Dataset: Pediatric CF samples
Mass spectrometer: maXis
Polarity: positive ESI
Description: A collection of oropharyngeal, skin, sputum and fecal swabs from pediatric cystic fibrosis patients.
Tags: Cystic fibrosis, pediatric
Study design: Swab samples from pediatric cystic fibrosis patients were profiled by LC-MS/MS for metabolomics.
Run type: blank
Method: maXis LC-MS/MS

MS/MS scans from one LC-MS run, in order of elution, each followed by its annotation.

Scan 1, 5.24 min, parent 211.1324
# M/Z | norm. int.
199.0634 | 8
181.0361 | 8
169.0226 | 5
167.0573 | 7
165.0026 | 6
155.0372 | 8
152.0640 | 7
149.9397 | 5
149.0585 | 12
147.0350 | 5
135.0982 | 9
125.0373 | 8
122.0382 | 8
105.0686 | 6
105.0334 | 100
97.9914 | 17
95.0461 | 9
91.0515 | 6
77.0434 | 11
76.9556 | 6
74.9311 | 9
Composition C12H19O3+; not identified further.
Fragment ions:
- 105.0334 = C7H5O+ (loss of C5H14O2)
- 105.0686 = C8H9+ (loss of C4H10O3)
- 149.0585 = C9H9O2+ (loss of C3H10O)

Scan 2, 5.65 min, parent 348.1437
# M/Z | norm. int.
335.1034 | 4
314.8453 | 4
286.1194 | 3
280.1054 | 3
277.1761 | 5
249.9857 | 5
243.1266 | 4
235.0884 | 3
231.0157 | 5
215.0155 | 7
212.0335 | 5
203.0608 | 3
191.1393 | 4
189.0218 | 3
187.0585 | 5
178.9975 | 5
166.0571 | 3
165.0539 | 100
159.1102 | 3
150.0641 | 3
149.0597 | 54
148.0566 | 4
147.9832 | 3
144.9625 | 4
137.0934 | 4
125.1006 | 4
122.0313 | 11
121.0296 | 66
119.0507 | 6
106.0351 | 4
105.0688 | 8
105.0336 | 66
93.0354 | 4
Composition C18H22NO6+; not identified further. Another ion of the same compound would help confirm this.
Fragment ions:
- 105.0336 = C7H5O+
- 105.0688 = C8H9+
- 149.0597 = C9H9O2+ (loss of C9H13NO4)
- 165.0539 = C9H9O3+ (loss of C9H13NO3)

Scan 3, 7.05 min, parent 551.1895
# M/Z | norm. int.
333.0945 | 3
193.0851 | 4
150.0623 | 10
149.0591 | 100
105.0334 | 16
Ion C30H31O10+, likely [M+H]+ of C30H30O10; structure open. Class: Benzene and substituted derivatives.
Candidates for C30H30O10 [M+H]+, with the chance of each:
- O=C(OCCOCCOC(=O)c1ccccc1C(=O)OCCOCCOC(=O)c1ccccc1)c1ccccc1 (in silico) (22%)
- not listed (78%)
Fragment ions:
- 105.0334 = C7H5O+
- 149.0591 = C9H9O2+

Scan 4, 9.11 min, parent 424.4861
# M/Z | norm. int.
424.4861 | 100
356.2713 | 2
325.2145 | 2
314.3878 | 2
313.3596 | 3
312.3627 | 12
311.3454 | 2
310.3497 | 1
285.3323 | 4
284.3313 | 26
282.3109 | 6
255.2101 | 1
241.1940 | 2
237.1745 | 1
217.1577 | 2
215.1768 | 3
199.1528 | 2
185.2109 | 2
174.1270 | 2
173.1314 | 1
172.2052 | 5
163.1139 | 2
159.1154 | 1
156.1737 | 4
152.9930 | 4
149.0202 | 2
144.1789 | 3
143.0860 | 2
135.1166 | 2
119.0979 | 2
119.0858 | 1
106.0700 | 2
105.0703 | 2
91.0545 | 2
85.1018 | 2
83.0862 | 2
Composition C29H62N+; not identified further. Class: Organonitrogen compounds.
Candidates, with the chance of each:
- didecyl-methyl-octylazanium, CCCCCCCCCC[N+](C)(CCCCCCCC)CCCCCCCCCC as [M]+ (20%)
- N-(2-ethylhexyl)-N-(2-propylheptyl)undecan-1-amine, CCCCCCCCCCCN(CC(CC)CCCC)CC(CCC)CCCCC as [M+H]+ (4%)
- CCCCCC(CCC)CCN(CCC(C)CCCC(C)C)CC(CC)CCCC as [M+H]+ (4%)
- not listed (72%)
Fragment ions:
- 83.0862 = C6H11+
- 85.1018 = C6H13+
- 156.1737 = C10H22N+
- 172.2052 = C11H26N+
- 284.3313 = C19H42N+ (loss of C10H20)
- 312.3627 = C21H46N+ (loss of C8H16)
- 424.4861 = C29H62N+ (precursor)

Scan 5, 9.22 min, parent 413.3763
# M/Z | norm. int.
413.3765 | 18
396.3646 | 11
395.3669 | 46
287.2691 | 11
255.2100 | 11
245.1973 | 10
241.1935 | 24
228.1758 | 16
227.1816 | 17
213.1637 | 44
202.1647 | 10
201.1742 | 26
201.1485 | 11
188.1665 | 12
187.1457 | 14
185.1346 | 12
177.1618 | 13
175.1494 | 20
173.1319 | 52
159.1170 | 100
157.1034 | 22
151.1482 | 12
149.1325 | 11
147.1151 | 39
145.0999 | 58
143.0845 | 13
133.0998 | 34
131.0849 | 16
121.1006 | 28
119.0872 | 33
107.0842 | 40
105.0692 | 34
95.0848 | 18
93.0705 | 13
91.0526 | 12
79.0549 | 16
Composition C29H49O+; not identified further. Class: Steroids and steroid derivatives.
Fragment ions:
- 79.0549 = C6H7+
- 93.0705 = C7H9+
- 95.0848 = C7H11+
- 105.0692 = C8H9+
- 121.1006 = C9H13+
- 131.0849 = C10H11+
- 143.0845 = C11H11+
- 145.0999 = C11H13+
- 149.1325 = C11H17+
- 151.1482 = C11H19+
- 159.1170 = C12H15+
- 173.1319 = C13H17+
- 213.1637 = C16H21+
- 241.1935 = C18H25+ (loss of C11H24O)
- 255.2100 = C19H27+ (loss of C10H22O)
- 395.3669 = C29H47+ (loss of H2O)
- 413.3765 = C29H49O+ (precursor)

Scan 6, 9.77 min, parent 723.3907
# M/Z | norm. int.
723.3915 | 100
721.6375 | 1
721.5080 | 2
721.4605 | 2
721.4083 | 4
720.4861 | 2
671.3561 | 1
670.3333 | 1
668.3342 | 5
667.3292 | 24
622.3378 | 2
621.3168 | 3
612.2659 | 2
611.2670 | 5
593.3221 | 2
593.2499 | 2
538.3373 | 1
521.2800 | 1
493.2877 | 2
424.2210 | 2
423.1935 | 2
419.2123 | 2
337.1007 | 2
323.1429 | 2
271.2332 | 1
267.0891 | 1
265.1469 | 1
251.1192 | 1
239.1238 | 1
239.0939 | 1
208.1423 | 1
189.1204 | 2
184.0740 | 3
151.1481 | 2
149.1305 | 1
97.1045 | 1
Precursor ion composition C41H49F2N8O2+; no structure assigned.
Fragment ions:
- 151.1481 = C11H19+
- 239.0939 = C10H12FN4O2+
- 251.1192 = C13H16FN2O2+
- 265.1469 = C10H19F2N4O2+
- 267.0891 = C9H9F2N8+
- 271.2332 = C11H27N8+
- 424.2210 = C25H26N7+
- 611.2670 = C33H33F2N8O2+ (loss of C8H16)
- 667.3292 = C37H41F2N8O2+ (loss of C4H8)
- 723.3915 = C41H49F2N8O2+ (precursor)
